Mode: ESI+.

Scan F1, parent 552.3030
70.066 51 C4H8N+
71.069 2
86.097 3
116.071 13 C5H10NO2+
199.108 11 C9H15N2O3+
211.144 3
213.123 100 C10H17N2O3+
214.127 6
227.103 36 C10H15N2O4+
228.106 3
251.068 1
324.155 1
326.207 1
340.187 3
Call: Ion C26H42N5O8+, likely [M+H]+ of C26H41N5O8; structure open. Estimated probability 1.00. Retention 6.2 min.

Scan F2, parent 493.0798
215.016 17 C6H8NaO7+
217.955 7
229.068 8 C8H14NaO6+
299.985 11
301.053 7 C10H14NaO9+
317.996 11
319.064 97 C10H16NaO10+
320.067 7
343.064 7 C12H16NaO10+
403.085 42 C14H20NaO12+ (C2H2O4 lost)
431.080 7 C15H20NaO13+ (CH2O3 lost)
433.059 9 C14H18NaO14+ (C2H4O2 lost)
475.070 13 C16H20NaO15+ (H2O lost)
493.080 100 precursor
Call: Ion C16H22NaO16+, likely [M+Na]+ of C16H22O16; structure open. Class: Carboxylic acids and derivatives. Estimated probability 0.97. Retention 2.3 min.
Structure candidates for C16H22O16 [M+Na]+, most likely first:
18% O=C(O)CC(O)(CC(=O)OCC(O)C(O)COC(=O)CC(O)(CC(=O)O)C(=O)O)C(=O)O (in silico)
3% O=C(O)CC(O)(CC(=O)OCC(O)C(CO)OC(=O)CC(O)(CC(=O)O)C(=O)O)C(=O)O (in silico)
79% something else

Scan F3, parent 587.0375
249.052 100
267.063 20
311.961 53
320.982 47
338.993 41
368.995 20
385.998 14
395.982 17
411.977 39
449.993 38
468.003 69
568.019 24 C18H7F3N8O11+•
569.027 24 C18H8F3N8O11+ (H2O lost)
587.038 25 precursor
Call: Level 4: C18H9F3N8O12 | [M+H]+. Retention 1.7 min.

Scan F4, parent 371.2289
70.066 7 C4H8N+
73.047 13
84.081 61 C5H10N+
86.097 33 C5H12N+
91.058 69
129.066 16 C5H9N2O2+
129.102 60
130.086 88 C6H12NO2+
147.113 100 C6H15N2O2+
148.116 6
197.129 82 C10H17N2O2+
198.132 6
285.010 27
371.229 91 precursor
Call: Ion formula C17H31N4O5+; adduct and structure open. Estimated probability 1.00. Retention 3.6 min.
Structure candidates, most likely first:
21% Pyroglutamylisoleucyllysine, CCC(C)C(NC(=O)C1CCC(=O)N1)C(=O)NC(CCCCN)C(=O)O as [M+H]+
7% PyroGlu-Leu-Lys, CC(C)CC(NC(=O)C1CCC(=O)N1)C(=O)NC(CCCCN)C(=O)O as [M+H]+
4% glutamylisoleucyllysine, CCC(C)C(NC(=O)C(N)CCC(=O)O)C(=O)NC(CCCCN)C(=O)O as [M+H-H2O]+
4% glutamylleucyllysine, CC(C)CC(NC(=O)C(N)CCC(=O)O)C(=O)NC(CCCCN)C(=O)O as [M+H-H2O]+
64% something else

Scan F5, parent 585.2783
70.066 33 C4H8N+
112.087 23 C5H10N3+
116.071 23 C5H10NO2+
175.087 79 C10H11N2O+
217.223 20
217.225 39
217.230 16
217.232 23
217.233 20
240.146 28
268.140 100
300.134 21 C16H18N3O3+
488.225 25 C22H30N7O6+ (C5H7NO lost)
585.278 46 precursor
Call: Ion C27H37N8O7+, likely [M+H]+ of C27H36N8O7; structure open. Estimated probability 0.92. Retention 5.8 min.
Structure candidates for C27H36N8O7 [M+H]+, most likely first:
21% N=C(N)NCCCC(NC(=O)C1CCC(=O)N1)C(=O)NC(Cc1c[nH]c2ccc(O)cc12)C(=O)N1CCCC1C(=O)O (in silico)
79% something else

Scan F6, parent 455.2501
70.066 40 C4H8N+
71.069 1
86.097 4
116.071 16 C5H10NO2+
177.031 3
197.129 2
213.123 100 C10H17N2O3+
214.127 9
215.139 10 C10H19N2O3+
219.098 1
243.134 1
410.136 2
Call: Ion formula C21H35N4O7+; adduct and structure open. Class: Polypeptides. Estimated probability 1.00. Retention 4.1 min.

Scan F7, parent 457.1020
159.021 18 C5H4FN2O3+
161.036 39 C5H6FN2O3+
177.031 51 C5H6FN2O4+
189.031 35 C6H6FN2O4+
207.042 50
233.057 84
261.052 100
277.039 22
295.049 51
349.060 77
356.143 14
367.070 79
439.092 71 C18H12FN8O5+ (H2O lost)
457.102 39 precursor
Call: Level 4: C18H14FN8O6+. Retention 1.9 min.

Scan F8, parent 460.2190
84.081 17 C5H10N+
129.102 100
130.106 7
158.060 5 C10H8NO+
159.092 10 C10H11N2+
175.087 33 C10H11N2O+
176.090 4
203.081 14 C11H11N2O2+
204.066 3
221.092 33 C11H13N2O3+
222.095 4
222.124 11 C11H16N3O2+
240.134 23 C11H18N3O3+
460.219 4 precursor
Call: Ion formula C22H30N5O6+; adduct and structure open. Estimated probability 0.92. Retention 3.7 min.

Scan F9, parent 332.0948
143.032 14 C4H8NaO4+
176.032 12
210.074 10 C8H13NNaO4+
211.058 10 C8H12NaO5+
226.069 15 C8H13NNaO5+
228.084 12 C8H15NNaO5+
236.053 9
244.079 7 C8H15NNaO6+ (C3H4O3 lost)
252.084 10 C10H15NNaO5+ (CH4O4 lost)
272.074 22 C9H15NNaO7+ (C2H4O2 lost)
296.074 20
314.085 100
315.088 12
332.095 35 precursor
Call: Level 2: N-acetylneuraminate | C11H19NO9 | [M+Na]+ | CC(=O)NC1C(O)CC(O)(C(=O)O)OC1C(O)C(O)CO Isomers are not excluded. Retention 1.5 min.

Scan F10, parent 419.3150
57.071 42 C4H9+
71.086 100 C5H11+
75.027 8
85.102 52 C6H13+
93.037 27
101.052 6
119.986 5
149.023 43 C8H5O3+
172.200 5
187.233 5
272.801 5
296.946 6
303.329 30
347.973 5
Call: Ion C26H43O4+, likely [M+H]+ of C26H42O4; structure open. Class: Benzene and substituted derivatives. Estimated probability 0.94. Retention 0.1 min.
Structure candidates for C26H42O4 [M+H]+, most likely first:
25% Diisononyl phthalate, CC(C)CCCCCCOC(=O)c1ccccc1C(=O)OCCCCCCC(C)C
18% Maxacalcitol, C=C1C(=CC=C2CCCC3(C)C2CCC3C(C)OCCC(C)(C)O)CC(O)CC1O
7% Bis(3,5,5-trimethylhexyl) phthalate, CC(CCOC(=O)c1ccccc1C(=O)OCCC(C)CC(C)(C)C)CC(C)(C)C
5% CC(C)CCCCCCCOC(=O)c1ccccc1C(=O)OCCCCCC(C)C
3% bis(3,3,5-trimethylhexyl) benzene-1,2-dicarboxylate, CC(C)CC(C)(C)CCOC(=O)c1ccccc1C(=O)OCCC(C)(C)CC(C)C
42% something else

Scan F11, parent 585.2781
70.066 32 C4H8N+
86.097 23 C5H12N+
112.087 21 C5H10N3+
116.071 31 C5H10NO2+
129.102 30
175.087 92 C10H11N2O+
209.092 19 C10H13N2O3+
226.119 23 C10H16N3O3+
240.145 39
243.145 21 C10H19N4O3+
268.140 100
300.134 23 C16H18N3O3+
488.225 29 C22H30N7O6+ (C5H7NO lost)
585.278 58 precursor
Call: Ion C27H37N8O7+, likely [M+H]+ of C27H36N8O7; structure open. Class: Polypeptides. Estimated probability 0.95. Retention 5.3 min.
Structure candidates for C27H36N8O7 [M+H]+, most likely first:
21% N=C(N)NCCCC(NC(=O)C1CCC(=O)N1)C(=O)NC(Cc1c[nH]c2ccc(O)cc12)C(=O)N1CCCC1C(=O)O (in silico)
79% something else

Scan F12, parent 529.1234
70.066 9 C4H8N+
84.081 3
129.102 7
213.031 4
231.042 8
233.057 3
249.052 100
250.056 5
251.068 22
281.078 14
287.103 3
335.089 26
511.113 6 C21H16FN8O7+ (H2O lost)
529.123 21 precursor
Call: Level 4: C21H18FN8O8+. Retention 1.8 min.

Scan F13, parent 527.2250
70.066 21 C4H8N+
84.081 9 C5H10N+
86.097 12 C5H12N+
116.071 14 C5H10NO2+
129.102 14
136.076 12 C8H10NO+
221.103 38
249.098 100
250.102 7
251.068 9 C12H7N6O+
252.071 11
279.134 6 C14H19N2O4+
303.329 11
412.161 9
Call: Ion C25H31N6O7+, likely [M+H]+ of C25H30N6O7; structure open. Estimated probability 0.96. Retention 6.3 min.
Structure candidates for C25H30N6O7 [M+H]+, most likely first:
21% O=C1CCC(C(=O)NC(Cc2cnc[nH]2)C(=O)NC(Cc2ccc(O)cc2)C(=O)N2CCCC2C(=O)O)N1 (in silico)
79% something else

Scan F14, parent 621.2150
130.065 67 C9H8N+
159.092 100 C10H11N2+
170.060 77 C11H8NO+
187.087 14 C11H11N2O+
191.066 15 C6H11N2O5+
216.102 86 C13H14NO2+
225.102 19 C14H13N2O+
231.061 14 C8H11N2O6+
271.108 25 C15H15N2O3+
288.134 18
299.103 26
316.129 12 C14H16N6O3+•
396.119 13
414.129 15 C18H18N6O6+•
Call: Ion C26H33N6O12+, likely [M+H]+ of C26H32N6O12; structure open. Estimated probability 0.98. Retention 4.9 min.
Structure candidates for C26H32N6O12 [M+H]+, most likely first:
16% NC(Cc1c[nH]c2ccccc12)C(=O)NC(CCC(=O)O)C(=O)NC(CC(=O)O)C(=O)NC(CC(=O)O)C(=O)NCC(=O)O (in silico)
84% something else

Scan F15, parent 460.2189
84.081 14 C5H10N+
129.102 100
130.106 4
139.087 3
158.060 2
175.087 56 C10H11N2O+
176.090 4
221.092 80 C11H13N2O3+
222.095 6
222.124 11 C11H16N3O2+
223.108 3
240.134 30 C11H18N3O3+
241.138 3
460.219 6 precursor
Call: Ion formula C22H30N5O6+; adduct and structure open. Estimated probability 0.92. Retention 5.6 min.

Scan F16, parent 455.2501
70.066 46 C4H8N+
84.081 1
86.097 4
116.071 12 C5H10NO2+
129.102 2
197.129 2
213.123 100 C10H17N2O3+
214.127 7
215.139 9 C10H19N2O3+
243.134 1
303.329 3
Call: Ion C21H35N4O7+, likely [M+H]+ of C21H34N4O7; structure open. Estimated probability 1.00. Retention 5.2 min.

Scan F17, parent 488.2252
70.066 14 C4H8N+
84.045 4 C4H6NO+
112.087 12 C5H10N3+
175.087 32 C10H11N2O+
209.092 11 C10H13N2O3+
221.092 51 C11H13N2O3+
222.095 5
240.145 9
251.114 4 C11H15N4O3+
268.140 20 C11H18N5O3+
286.151 100 C11H20N5O4+
287.154 13
360.167 4
488.225 59 precursor
Call: Ion C22H30N7O6+, likely [M+H]+ of C22H29N7O6; structure open. Estimated probability 0.94. Retention 6.0 min.
Structure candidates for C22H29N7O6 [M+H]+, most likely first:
21% N=C(N)NCCCC(NC(=O)C1CCC(=O)N1)C(=O)NC(Cc1c[nH]c2ccc(O)cc12)C(=O)O (in silico)
79% something else

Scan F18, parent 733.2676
60.045 7 C2H6NO+
102.055 14 C4H8NO2+
136.076 100 C8H10NO+
137.079 6
182.081 8 C9H12NO3+
193.097 13 C10H13N2O2+
219.104 10 C16H13N+•
227.066 9 C9H11N2O5+
245.077 6 C9H13N2O6+
296.088 13
314.098 7
345.144 6
353.109 10
363.119 6
Call: Ion formula C32H41N6O14+; adduct and structure open. Estimated probability 0.98. Retention 6.4 min.

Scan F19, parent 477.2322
70.066 15 C4H8N+
84.081 6 C5H10N+
138.053 26 C5H9NNaO2+
235.105 24
251.137 30
283.127 6
303.330 14
348.189 85 C16H27N3NaO4+
349.193 11
363.153 9 C16H24N2NaO6+
380.179 35 C16H27N3NaO6+ (C5H7NO lost)
459.221 11 C21H32N4NaO6+ (H2O lost)
460.205 13 C21H31N3NaO7+ (NH3 lost)
477.232 100 precursor
Call: Ion C21H34N4NaO7+, likely [M+Na]+ of C21H34N4O7; structure open. Estimated probability 0.99. Retention 4.6 min.

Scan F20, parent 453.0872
69.034 87 C4H5O+
87.045 59 C4H7O2+
105.055 8 C4H9O3+
115.039 15 C5H7O3+
129.018 100 C5H5O4+
139.003 16
147.029 16 C5H7O5+
155.034 19 C7H7O4+
157.013 32 C6H5O5+
197.045 18 C9H9O5+
215.055 36 C9H11O6+
243.050 40 C10H11O7+
261.061 23 C10H13O8+
295.003 8
Call: Ion C16H21O15+, likely [M+H]+ of C16H20O15; structure open. Estimated probability 0.81. Retention 2.2 min.

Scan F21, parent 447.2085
72.081 38 C4H10N+
84.045 29 C4H6NO+
102.055 13 C4H8NO2+
130.050 18 C5H8NO3+
143.118 100 C7H15N2O+
148.061 18 C5H10NO4+
171.113 49 C8H15N2O2+
195.076 7 C9H11N2O3+
213.087 6 C9H13N2O4+
229.118 6 C10H17N2O4+
241.082 51 C10H13N2O5+
259.092 81 C10H15N2O6+
260.096 6
277.103 6 C10H17N2O7+
Call: Ion C18H31N4O9+, likely [M+H]+ of C18H30N4O9; structure open. Estimated probability 0.98. Retention 2.3 min.
Structure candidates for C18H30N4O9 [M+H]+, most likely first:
9% CCC(C)C(NC(=O)CN)C(=O)NC(CCC(=O)O)C(=O)NC(CCC(=O)O)C(=O)O (in silico)
4% CC(C)CC(NC(=O)CN)C(=O)NC(CCC(=O)O)C(=O)NC(CCC(=O)O)C(=O)O (in silico)
87% something else

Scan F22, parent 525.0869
156.077 8
161.036 5
216.990 5
233.057 17
251.068 100
252.071 7
257.015 6
291.048 5
292.049 5 C11H7FN5O4+
292.051 5
293.045 8
329.036 6
347.047 10
507.076 6
Call: Formula only (level 4): ion C22H12F3N8O5+; adduct uncertain. Retention 3.1 min.

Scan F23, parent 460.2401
72.081 41 C4H10N+
86.097 92 C5H12N+
115.050 11 C4H7N2O2+
129.102 10
134.045 33 C4H8NO4+
171.113 5 C8H15N2O2+
177.031 4
185.165 100 C10H21N2O+
186.168 9
191.066 11 C6H11N2O5+
213.160 18 C11H21N2O2+
233.057 13
248.088 11 C8H14N3O6+
303.330 8
Call: Ion C19H34N5O8+, likely [M+H]+ of C19H33N5O8; structure open. Estimated probability 0.99. Retention 3.3 min.

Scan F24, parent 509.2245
70.066 100 C4H8N+
129.102 8
136.076 99 C8H10NO+
171.113 48 C8H15N2O2+
199.108 28 C9H15N2O3+
219.094 10
219.095 23
219.097 10 C8H15N2O5+
233.128 33 C13H17N2O2+
261.123 21 C14H17N2O3+
303.329 8
311.124 27
334.977 14
408.177 21 C19H26N3O7+
Call: Ion C23H33N4O9+, likely [M+H]+ of C23H32N4O9; structure open. Class: Polypeptides. Estimated probability 0.97. Retention 3.9 min.
Structure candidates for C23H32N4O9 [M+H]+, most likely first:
20% CC(O)C(N)C(=O)N1CCCC1C(=O)NC(Cc1ccc(O)cc1)C(=O)NC(CCC(=O)O)C(=O)O (in silico)
80% something else

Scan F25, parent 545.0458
161.036 8
217.241 8
223.011 29
233.057 23
251.068 20 C12H7N6O+
294.985 9
295.032 100
296.035 8
312.995 15
313.030 13
331.006 18
367.006 10 C13H7N2O11+
447.024 13
509.024 14
Call: Formula C19H9FN8O11 ([M+H]+), rings plus double bonds: 19. No structure assigned. Retention 5.9 min.

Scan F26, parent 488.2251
70.066 18 C4H8N+
84.045 6 C4H6NO+
112.087 17 C5H10N3+
115.087 7 C5H11N2O+
175.087 42 C10H11N2O+
209.092 15 C10H13N2O3+
221.092 51 C11H13N2O3+
240.145 12
268.140 22 C11H18N5O3+
269.124 6 C11H17N4O4+
286.151 100 C11H20N5O4+
287.154 7
360.167 6
488.225 37 precursor
Call: Ion C22H30N7O6+, likely [M+H]+ of C22H29N7O6; structure open. Estimated probability 0.94. Retention 4.0 min.
Structure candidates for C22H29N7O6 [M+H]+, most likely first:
21% N=C(N)NCCCC(NC(=O)C1CCC(=O)N1)C(=O)NC(Cc1c[nH]c2ccc(O)cc12)C(=O)O (in silico)
79% something else

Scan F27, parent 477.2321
70.066 16 C4H8N+
72.081 9 C4H10N+
138.053 37 C5H9NNaO2+
219.165 12
235.105 28
251.136 31
348.189 100
349.193 11
363.152 10
380.179 37
381.182 8
459.221 10
460.205 17
477.232 99 precursor
Call: Ion C21H34N4NaO7+, likely [M+Na]+ of C21H34N4O7; structure open. Estimated probability 0.98. Retention 5.1 min.

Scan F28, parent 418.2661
84.081 26 C5H10N+
86.097 3
113.071 3
129.102 100
130.106 4
131.082 5 C5H11N2O2+
147.113 6 C6H15N2O2+
208.108 4 C10H14N3O2+
230.150 4 C10H20N3O3+
243.170 6 C12H23N2O3+
260.197 13 C12H26N3O3+
269.161 4
305.182 4
418.266 4 precursor
Call: Ion C18H36N5O6+, likely [M+H]+ of C18H35N5O6; structure open. Class: Polypeptides. Estimated probability 0.98. Retention 3.2 min.

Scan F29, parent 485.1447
70.066 11 C4H8N+
110.072 100 C5H8N3+
156.077 5 C6H10N3O2+
227.103 7 C10H15N2O4+
241.075 6
259.086 17
312.995 6
318.120 8 C13H20NO8+
329.010 6
331.006 15
336.130 18
364.125 18
373.208 16
485.145 14 precursor
Call: Ion C18H25N6O8S+, likely [M+H]+ of C18H24N6O8S; structure open. Class: Polypeptides. Estimated probability 0.93. Retention 2.1 min.

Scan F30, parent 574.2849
70.066 18 C4H8N+
129.102 15
138.053 10 C5H9NNaO2+
217.118 15 C9H17N2O4+
217.258 21
217.265 10
217.266 10
235.105 9 C10H16N2NaO3+
244.093 10 C9H14N3O5+
251.137 29 C11H20N2NaO3+
326.969 16
348.189 88
477.232 30 C21H34N4NaO7+ (C5H7NO lost)
574.285 100 precursor
Call: Ion C26H41N5NaO8+, likely [M+Na]+ of C26H41N5O8; structure open. Class: Polypeptides. This ion alone may not settle the call. Estimated probability 0.93. Retention 6.2 min.

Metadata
Organism or sample type: Vipera
Mass spectrometer: Q Exactive HF
Preparation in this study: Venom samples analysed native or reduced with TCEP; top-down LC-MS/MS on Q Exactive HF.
Run details: treatment: reduced with TCEP; material: venom
Project: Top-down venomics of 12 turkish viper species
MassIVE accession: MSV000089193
